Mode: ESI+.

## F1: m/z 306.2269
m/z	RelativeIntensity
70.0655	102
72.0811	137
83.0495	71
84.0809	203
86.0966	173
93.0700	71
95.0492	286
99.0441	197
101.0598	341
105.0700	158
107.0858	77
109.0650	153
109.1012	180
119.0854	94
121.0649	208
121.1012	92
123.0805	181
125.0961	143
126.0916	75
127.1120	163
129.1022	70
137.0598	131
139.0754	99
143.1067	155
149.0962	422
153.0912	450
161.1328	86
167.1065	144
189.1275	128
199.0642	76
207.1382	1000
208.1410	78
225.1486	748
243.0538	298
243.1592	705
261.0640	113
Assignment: The ion is C15H32NO5+. Confidence 0.93. Retention time: 2.0 min.
Fragment ions: 83.0495 = C5H7O+; 93.0700 = C7H9+; 95.0492 = C6H7O+; 99.0441 = C5H7O2+; 101.0598 = C5H9O2+; 105.0700 = C8H9+; 107.0858 = C8H11+; 109.0650 = C7H9O+; 109.1012 = C8H13+; 119.0854 = C9H11+; 121.0649 = C8H9O+; 127.1120 = C8H15O+; 137.0598 = C8H9O2+; 139.0754 = C8H11O2+; 143.1067 = C8H15O2+; 149.0962 = C10H13O+; 153.0912 = C9H13O2+; 161.1328 = C12H17+; 167.1065 = C10H15O2+; 189.1275 = C13H17O+; 207.1382 = C13H19O2+ (loss of C2H13NO3); 225.1486 = C13H21O3+ (loss of C2H11NO2); 243.1592 = C13H23O4+ (loss of C2H9NO)

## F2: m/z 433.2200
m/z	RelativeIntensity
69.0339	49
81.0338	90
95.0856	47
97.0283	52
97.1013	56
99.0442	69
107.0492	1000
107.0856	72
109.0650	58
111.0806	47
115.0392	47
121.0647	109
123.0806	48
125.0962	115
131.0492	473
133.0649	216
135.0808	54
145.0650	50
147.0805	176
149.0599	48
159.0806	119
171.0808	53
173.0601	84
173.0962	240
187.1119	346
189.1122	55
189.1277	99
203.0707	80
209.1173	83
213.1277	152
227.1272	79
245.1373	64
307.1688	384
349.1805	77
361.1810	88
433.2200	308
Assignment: Likely formula C24H32O7 ([M+H]+, ion C24H33O7+). Confidence 0.78. Retention time: 3.2 min.
Fragment ions: 69.0339 = C4H5O+; 81.0338 = C5H5O+; 95.0856 = C7H11+; 97.0283 = C5H5O2+; 97.1013 = C7H13+; 99.0442 = C5H7O2+; 107.0492 = C7H7O+; 107.0856 = C8H11+; 109.0650 = C7H9O+; 111.0806 = C7H11O+; 115.0392 = C5H7O3+; 121.0647 = C8H9O+; 131.0492 = C9H7O+; 133.0649 = C9H9O+; 135.0808 = C9H11O+; 145.0650 = C10H9O+; 147.0805 = C10H11O+; 149.0599 = C9H9O2+; 159.0806 = C11H11O+; 171.0808 = C12H11O+; 173.0601 = C11H9O2+; 173.0962 = C12H13O+; 187.1119 = C13H15O+; 189.1122 = C9H17O4+; 189.1277 = C13H17O+; 203.0707 = C12H11O3+; 209.1173 = C12H17O3+; 213.1277 = C15H17O+; 227.1272 = C12H19O4+; 245.1373 = C12H21O5+; 307.1688 = C21H23O2+; 349.1805 = C23H25O3+ (loss of CH8O4); 361.1810 = C24H25O3+ (loss of H8O4); 433.2200 = C24H33O7+ precursor

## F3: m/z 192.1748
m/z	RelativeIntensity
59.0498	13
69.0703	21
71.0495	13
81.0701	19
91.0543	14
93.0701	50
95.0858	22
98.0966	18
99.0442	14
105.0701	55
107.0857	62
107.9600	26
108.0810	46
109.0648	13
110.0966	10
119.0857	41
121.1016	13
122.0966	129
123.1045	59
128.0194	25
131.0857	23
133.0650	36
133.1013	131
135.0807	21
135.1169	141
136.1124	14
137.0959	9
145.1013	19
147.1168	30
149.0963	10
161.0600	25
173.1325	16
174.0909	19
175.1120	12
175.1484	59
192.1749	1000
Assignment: The ion is C13H22N+. Confidence 0.99. Retention time: 3.6 min.
Fragment ions: 69.0703 = C5H9+; 81.0701 = C6H9+; 91.0543 = C7H7+; 93.0701 = C7H9+ (loss of C6H13N); 95.0858 = C7H11+ (loss of C6H11N); 98.0966 = C6H12N+ (loss of C7H10); 105.0701 = C8H9+ (loss of C5H13N); 107.0857 = C8H11+ (loss of C5H11N); 108.0810 = C7H10N+ (loss of C6H12); 110.0966 = C7H12N+ (loss of C6H10); 119.0857 = C9H11+ (loss of C4H11N); 122.0966 = C8H12N+ (loss of C5H10); 135.1169 = C10H15+ (loss of C3H7N); 136.1124 = C9H14N+ (loss of C4H8); 147.1168 = C11H15+ (loss of C2H7N); 175.1484 = C13H19+ (loss of NH3); 192.1749 = C13H22N+ precursor

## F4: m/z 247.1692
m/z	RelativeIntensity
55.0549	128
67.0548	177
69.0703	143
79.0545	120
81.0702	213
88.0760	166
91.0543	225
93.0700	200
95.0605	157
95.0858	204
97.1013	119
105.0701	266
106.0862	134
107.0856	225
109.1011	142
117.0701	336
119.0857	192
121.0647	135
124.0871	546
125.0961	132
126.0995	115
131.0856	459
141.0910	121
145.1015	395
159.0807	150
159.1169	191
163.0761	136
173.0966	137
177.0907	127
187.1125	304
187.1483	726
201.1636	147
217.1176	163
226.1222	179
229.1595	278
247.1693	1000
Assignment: The ion is C16H23O2+. Confidence 1.00. Retention time: 3.7 min.
Fragment ions: 55.0549 = C4H7+; 67.0548 = C5H7+; 69.0703 = C5H9+; 79.0545 = C6H7+; 81.0702 = C6H9+; 91.0543 = C7H7+; 93.0700 = C7H9+; 95.0858 = C7H11+; 97.1013 = C7H13+; 105.0701 = C8H9+; 107.0856 = C8H11+; 109.1011 = C8H13+; 117.0701 = C9H9+; 119.0857 = C9H11+; 121.0647 = C8H9O+; 131.0856 = C10H11+; 141.0910 = C8H13O2+; 145.1015 = C11H13+; 159.0807 = C11H11O+ (loss of C5H12O); 159.1169 = C12H15+ (loss of C4H8O2); 163.0761 = C10H11O2+ (loss of C6H12); 173.0966 = C12H13O+ (loss of C4H10O); 177.0907 = C11H13O2+ (loss of C5H10); 187.1125 = C13H15O+ (loss of C3H8O); 187.1483 = C14H19+ (loss of C2H4O2); 201.1636 = C15H21+ (loss of CH2O2); 229.1595 = C16H21O+ (loss of H2O); 247.1693 = C16H23O2+ precursor

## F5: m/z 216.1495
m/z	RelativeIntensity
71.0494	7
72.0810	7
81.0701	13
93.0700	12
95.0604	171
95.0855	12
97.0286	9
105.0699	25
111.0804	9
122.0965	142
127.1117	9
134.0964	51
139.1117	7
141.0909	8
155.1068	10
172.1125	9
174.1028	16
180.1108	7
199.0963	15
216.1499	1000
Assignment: Likely formula C13H17N3 ([M+H]+, ion C13H18N3+). Confidence 0.94. Retention time: 2.4 min.
Fragment ions: 72.0810 = C4H10N+; 81.0701 = C6H9+; 93.0700 = C7H9+; 95.0604 = C5H7N2+; 95.0855 = C7H11+; 105.0699 = C8H9+; 122.0965 = C8H12N+ (loss of C5H6N2); 134.0964 = C9H12N+ (loss of C4H6N2); 172.1125 = C12H14N+ (loss of CH4N2); 174.1028 = C10H12N3+ (loss of C3H6); 216.1499 = C13H18N3+ precursor

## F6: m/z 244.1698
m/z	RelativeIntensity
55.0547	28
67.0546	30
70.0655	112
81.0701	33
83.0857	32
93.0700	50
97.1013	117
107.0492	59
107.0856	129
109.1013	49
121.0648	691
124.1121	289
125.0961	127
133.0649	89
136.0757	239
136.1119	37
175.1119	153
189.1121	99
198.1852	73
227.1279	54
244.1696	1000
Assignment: The ion is C16H22NO+. Confidence 1.00. Retention time: 2.7 min.
Fragment ions: 55.0547 = C4H7+; 67.0546 = C5H7+; 70.0655 = C4H8N+; 81.0701 = C6H9+; 83.0857 = C6H11+; 93.0700 = C7H9+; 97.1013 = C7H13+; 107.0492 = C7H7O+; 107.0856 = C8H11+; 109.1013 = C8H13+; 121.0648 = C8H9O+; 124.1121 = C8H14N+; 133.0649 = C9H9O+; 136.0757 = C8H10NO+; 136.1119 = C9H14N+; 175.1119 = C12H15O+ (loss of C4H7N); 244.1696 = C16H22NO+ precursor

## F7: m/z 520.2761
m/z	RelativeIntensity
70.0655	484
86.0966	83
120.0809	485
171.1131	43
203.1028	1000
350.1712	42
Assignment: Likely formula C25H37N5O7 ([M+H]+, ion C25H38N5O7+). Likely class: Polypeptides. Confidence 1.00. Retention time: 2.4 min.
Chance of each structure for C25H37N5O7 [M+H]+: CC(N)C(=O)NC(C(=O)NC(Cc1ccccc1)C(=O)N1CCCC1C(=O)NC(CO)C(=O)O)C(C)C (in silico) (0.14); something else (0.86)
Fragment ions: 70.0655 = C4H8N+; 86.0966 = C5H12N+; 120.0809 = C8H10N+; 171.1131 = C8H15N2O2+; 203.1028 = C8H15N2O4+; 350.1712 = C17H24N3O5+

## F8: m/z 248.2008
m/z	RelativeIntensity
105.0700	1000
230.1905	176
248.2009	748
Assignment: Likely formula C16H25NO ([M+H]+, ion C16H26NO+). Confidence 0.95. Retention time: 3.3 min.
Fragment ions: 105.0700 = C8H9+; 230.1905 = C16H24N+ (loss of H2O); 248.2009 = C16H26NO+ precursor

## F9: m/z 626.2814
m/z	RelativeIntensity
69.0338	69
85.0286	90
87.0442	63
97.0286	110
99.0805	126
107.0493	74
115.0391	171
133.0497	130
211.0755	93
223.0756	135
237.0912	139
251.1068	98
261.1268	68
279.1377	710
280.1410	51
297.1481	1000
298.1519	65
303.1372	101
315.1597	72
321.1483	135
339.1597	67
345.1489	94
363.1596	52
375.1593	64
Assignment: Likely formula C30H40O13 ([M+NH4]+, ion C30H44NO13+). Confidence 0.99. Retention time: 2.9 min.
Fragment ions: 69.0338 = C4H5O+; 85.0286 = C4H5O2+; 87.0442 = C4H7O2+; 97.0286 = C5H5O2+; 99.0805 = C6H11O+; 107.0493 = C7H7O+; 115.0391 = C5H7O3+; 133.0497 = C5H9O4+; 211.0755 = C14H11O2+; 223.0756 = C15H11O2+; 237.0912 = C16H13O2+; 251.1068 = C17H15O2+; 261.1268 = C19H17O+; 279.1377 = C19H19O2+; 297.1481 = C19H21O3+; 303.1372 = C21H19O2+; 315.1597 = C19H23O4+; 321.1483 = C21H21O3+; 339.1597 = C21H23O4+

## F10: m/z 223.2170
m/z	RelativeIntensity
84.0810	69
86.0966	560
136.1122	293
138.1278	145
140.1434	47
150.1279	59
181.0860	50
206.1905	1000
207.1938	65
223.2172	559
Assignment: Likely formula C14H26N2 ([M+H]+, ion C14H27N2+). Confidence 0.94. Retention time: 3.9 min.
Fragment ions: 84.0810 = C5H10N+; 86.0966 = C5H12N+; 136.1122 = C9H14N+ (loss of C5H13N); 138.1278 = C9H16N+ (loss of C5H11N); 140.1434 = C9H18N+ (loss of C5H9N); 150.1279 = C10H16N+ (loss of C4H11N); 206.1905 = C14H24N+ (loss of NH3); 223.2172 = C14H27N2+ precursor

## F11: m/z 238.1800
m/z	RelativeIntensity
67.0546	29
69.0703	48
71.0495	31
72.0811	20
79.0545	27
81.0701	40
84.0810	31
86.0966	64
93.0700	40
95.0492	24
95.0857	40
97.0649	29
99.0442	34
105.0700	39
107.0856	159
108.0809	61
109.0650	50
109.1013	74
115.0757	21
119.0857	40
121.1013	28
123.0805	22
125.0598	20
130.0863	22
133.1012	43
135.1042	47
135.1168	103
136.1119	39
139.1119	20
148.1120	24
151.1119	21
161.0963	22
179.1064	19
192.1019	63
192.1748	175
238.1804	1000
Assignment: Likely formula C14H23NO2 ([M+H]+, ion C14H24NO2+). Confidence 0.93. Retention time: 2.7 min.
Fragment ions: 67.0546 = C5H7+; 69.0703 = C5H9+; 71.0495 = C4H7O+; 72.0811 = C4H10N+; 79.0545 = C6H7+; 81.0701 = C6H9+; 84.0810 = C5H10N+; 86.0966 = C5H12N+; 93.0700 = C7H9+; 95.0492 = C6H7O+; 95.0857 = C7H11+; 97.0649 = C6H9O+; 99.0442 = C5H7O2+; 105.0700 = C8H9+; 107.0856 = C8H11+; 108.0809 = C7H10N+; 109.0650 = C7H9O+; 109.1013 = C8H13+; 115.0757 = C6H11O2+; 119.0857 = C9H11+; 125.0598 = C7H9O2+; 130.0863 = C6H12NO2+; 135.1042 = C9H13N+•; 135.1168 = C10H15+; 136.1119 = C9H14N+; 139.1119 = C9H15O+ (loss of C5H9NO); 148.1120 = C10H14N+ (loss of C4H10O2); 151.1119 = C10H15O+ (loss of C4H9NO); 161.0963 = C11H13O+ (loss of C3H11NO); 179.1064 = C11H15O2+ (loss of C3H9N); 192.1748 = C13H22N+ (loss of CH2O2); 238.1804 = C14H24NO2+ precursor

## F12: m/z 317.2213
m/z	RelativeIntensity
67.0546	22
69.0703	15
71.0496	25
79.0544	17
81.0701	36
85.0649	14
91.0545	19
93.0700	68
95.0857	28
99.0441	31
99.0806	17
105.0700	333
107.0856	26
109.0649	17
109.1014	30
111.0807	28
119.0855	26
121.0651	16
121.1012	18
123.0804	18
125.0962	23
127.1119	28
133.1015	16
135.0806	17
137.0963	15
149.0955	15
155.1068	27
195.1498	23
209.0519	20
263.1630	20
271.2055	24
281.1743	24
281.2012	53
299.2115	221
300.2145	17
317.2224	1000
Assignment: Best formula C19H28N2O2 as [M+H]+; not identified further. Retention time: 3.4 min.
Fragment ions: 67.0546 = C5H7+; 69.0703 = C5H9+; 71.0496 = C4H7O+; 79.0544 = C6H7+; 81.0701 = C6H9+; 85.0649 = C5H9O+; 91.0545 = C7H7+; 93.0700 = C7H9+; 95.0857 = C7H11+; 99.0441 = C5H7O2+; 99.0806 = C6H11O+; 105.0700 = C8H9+; 107.0856 = C8H11+; 109.0649 = C7H9O+; 109.1014 = C8H13+; 111.0807 = C7H11O+; 119.0855 = C9H11+; 121.0651 = C8H9O+; 127.1119 = C8H15O+; 135.0806 = C9H11O+; 137.0963 = C9H13O+; 149.0955 = C10H13O+; 155.1068 = C9H15O2+; 195.1498 = C11H19N2O+; 281.2012 = C19H25N2+ (loss of 2 H2O); 299.2115 = C19H27N2O+ (loss of H2O); 317.2224 = C19H29N2O2+ precursor

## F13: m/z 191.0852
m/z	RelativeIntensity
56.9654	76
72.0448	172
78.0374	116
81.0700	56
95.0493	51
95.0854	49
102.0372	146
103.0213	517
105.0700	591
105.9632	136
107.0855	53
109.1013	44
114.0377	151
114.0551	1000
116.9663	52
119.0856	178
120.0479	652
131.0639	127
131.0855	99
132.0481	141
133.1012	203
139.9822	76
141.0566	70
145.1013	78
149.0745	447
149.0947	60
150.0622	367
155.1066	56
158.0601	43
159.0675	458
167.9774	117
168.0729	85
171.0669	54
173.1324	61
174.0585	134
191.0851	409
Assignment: The ion is C7H15N2O2S+. Confidence 1.00. Retention time: 2.0 min.
Fragment ions: 72.0448 = C3H6NO+; 78.0374 = C2H8NS+; 81.0700 = C6H9+; 95.0493 = C6H7O+ (loss of CH8N2OS); 95.0854 = C7H11+ (loss of H4N2O2S); 102.0372 = C4H8NS+ (loss of C3H7NO2); 103.0213 = C4H7OS+ (loss of C3H8N2O); 114.0377 = C5H8NS+ (loss of C2H7NO2); 114.0551 = C5H8NO2+ (loss of C2H7NS); 120.0479 = C4H10NOS+ (loss of C3H5NO); 131.0639 = C5H11N2S+ (loss of C2H4O2); 132.0481 = C5H10NOS+ (loss of C2H5NO); 149.0745 = C5H13N2OS+ (loss of C2H2O); 174.0585 = C7H12NO2S+ (loss of NH3); 191.0851 = C7H15N2O2S+ precursor

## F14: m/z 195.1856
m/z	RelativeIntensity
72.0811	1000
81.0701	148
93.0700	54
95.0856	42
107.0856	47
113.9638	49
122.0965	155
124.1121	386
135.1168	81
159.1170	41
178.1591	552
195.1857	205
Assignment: The ion is C12H23N2+. Confidence 1.00. Retention time: 3.2 min.
Fragment ions: 72.0811 = C4H10N+; 81.0701 = C6H9+; 93.0700 = C7H9+; 95.0856 = C7H11+; 107.0856 = C8H11+ (loss of C4H12N2); 122.0965 = C8H12N+ (loss of C4H11N); 124.1121 = C8H14N+ (loss of C4H9N); 135.1168 = C10H15+ (loss of C2H8N2); 178.1591 = C12H20N+ (loss of NH3); 195.1857 = C12H23N2+ precursor

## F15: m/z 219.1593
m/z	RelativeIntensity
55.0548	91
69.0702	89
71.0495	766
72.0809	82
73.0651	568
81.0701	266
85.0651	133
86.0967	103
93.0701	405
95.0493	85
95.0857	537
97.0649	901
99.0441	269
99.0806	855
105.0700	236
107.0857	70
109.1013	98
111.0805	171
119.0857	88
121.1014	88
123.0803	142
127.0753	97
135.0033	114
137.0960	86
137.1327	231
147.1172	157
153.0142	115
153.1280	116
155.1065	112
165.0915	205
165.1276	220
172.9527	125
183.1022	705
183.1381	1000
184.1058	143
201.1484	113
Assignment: Formula only (level 4): C11H22O4, [M+H]+. Retention time: 1.9 min.
Fragment ions: 55.0548 = C4H7+; 69.0702 = C5H9+; 71.0495 = C4H7O+; 73.0651 = C4H9O+; 81.0701 = C6H9+; 85.0651 = C5H9O+; 93.0701 = C7H9+; 95.0493 = C6H7O+; 95.0857 = C7H11+; 97.0649 = C6H9O+; 99.0441 = C5H7O2+; 99.0806 = C6H11O+; 105.0700 = C8H9+; 107.0857 = C8H11+; 109.1013 = C8H13+; 111.0805 = C7H11O+; 119.0857 = C9H11+; 137.0960 = C9H13O+ (loss of C2H10O3); 137.1327 = C10H17+ (loss of CH6O4); 147.1172 = C11H15+ (loss of H8O4); 153.1280 = C10H17O+ (loss of CH6O3); 155.1065 = C9H15O2+ (loss of C2H8O2); 165.1276 = C11H17O+ (loss of 3 H2O); 183.1381 = C11H19O2+ (loss of 2 H2O); 201.1484 = C11H21O3+ (loss of H2O)

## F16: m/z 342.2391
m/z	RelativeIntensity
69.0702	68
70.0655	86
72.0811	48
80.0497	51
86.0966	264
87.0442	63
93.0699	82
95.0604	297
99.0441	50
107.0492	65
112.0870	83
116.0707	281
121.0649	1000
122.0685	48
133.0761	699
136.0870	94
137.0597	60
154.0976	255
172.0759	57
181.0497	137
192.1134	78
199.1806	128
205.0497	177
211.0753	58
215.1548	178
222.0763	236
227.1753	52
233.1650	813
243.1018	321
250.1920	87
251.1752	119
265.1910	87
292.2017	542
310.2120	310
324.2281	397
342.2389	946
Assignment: Likely formula C17H31N3O4 ([M+H]+, ion C17H32N3O4+). Confidence 0.86. Retention time: 2.2 min.
Fragment ions: 69.0702 = C5H9+; 70.0655 = C4H8N+; 72.0811 = C4H10N+; 80.0497 = C5H6N+; 86.0966 = C5H12N+; 87.0442 = C4H7O2+; 93.0699 = C7H9+; 95.0604 = C5H7N2+; 99.0441 = C5H7O2+; 107.0492 = C7H7O+; 112.0870 = C5H10N3+; 116.0707 = C5H10NO2+; 121.0649 = C8H9O+; 133.0761 = C8H9N2+; 136.0870 = C7H10N3+; 137.0597 = C8H9O2+; 154.0976 = C7H12N3O+; 172.0759 = C11H10NO+; 181.0497 = C9H9O4+; 199.1806 = C11H23N2O+; 215.1548 = C14H19N2+; 227.1753 = C12H23N2O2+; 233.1650 = C14H21N2O+; 250.1920 = C14H24N3O+ (loss of C3H8O3); 251.1752 = C14H23N2O2+ (loss of C3H9NO2); 265.1910 = C15H25N2O2+ (loss of C2H7NO2); 292.2017 = C16H26N3O2+ (loss of CH6O2); 310.2120 = C16H28N3O3+ (loss of CH4O); 324.2281 = C17H30N3O3+ (loss of H2O); 342.2389 = C17H32N3O4+ precursor

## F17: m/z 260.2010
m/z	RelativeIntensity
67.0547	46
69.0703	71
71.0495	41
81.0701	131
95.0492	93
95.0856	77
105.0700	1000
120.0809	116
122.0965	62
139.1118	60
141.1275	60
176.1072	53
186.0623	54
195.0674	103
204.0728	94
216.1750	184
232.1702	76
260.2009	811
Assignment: The ion is C17H26NO+. Confidence 1.00. Retention time: 3.5 min.
Fragment ions: 67.0547 = C5H7+; 69.0703 = C5H9+; 71.0495 = C4H7O+; 81.0701 = C6H9+; 95.0492 = C6H7O+; 95.0856 = C7H11+; 105.0700 = C8H9+; 120.0809 = C8H10N+; 122.0965 = C8H12N+; 139.1118 = C9H15O+; 141.1275 = C9H17O+; 176.1072 = C11H14NO+ (loss of C6H12); 216.1750 = C15H22N+ (loss of C2H4O); 232.1702 = C15H22NO+ (loss of C2H4); 260.2009 = C17H26NO+ precursor

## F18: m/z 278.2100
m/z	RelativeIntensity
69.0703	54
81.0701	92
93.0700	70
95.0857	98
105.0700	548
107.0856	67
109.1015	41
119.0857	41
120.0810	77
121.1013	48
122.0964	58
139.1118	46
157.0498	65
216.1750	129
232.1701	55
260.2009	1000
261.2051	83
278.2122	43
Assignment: Likely formula C17H27NO2 ([M+H]+, ion C17H28NO2+). Confidence 0.90. Retention time: 3.5 min.
Fragment ions: 69.0703 = C5H9+; 81.0701 = C6H9+; 93.0700 = C7H9+; 95.0857 = C7H11+; 105.0700 = C8H9+; 107.0856 = C8H11+; 109.1015 = C8H13+; 119.0857 = C9H11+; 120.0810 = C8H10N+; 122.0964 = C8H12N+; 139.1118 = C9H15O+; 216.1750 = C15H22N+ (loss of C2H6O2); 232.1701 = C15H22NO+ (loss of C2H6O); 260.2009 = C17H26NO+ (loss of H2O); 278.2122 = C17H28NO2+ precursor

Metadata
Organism: Homo sapiens
Mass spectrometer: Q Exactive
Sample metadata: clinical group: healthy; material: vagina; extract: ethanol-water (9:1); method: C18 positive ESI, Q Exactive
Dataset: Amerindians UrbanizationGradient
Keywords: feces, urine, skin, urban
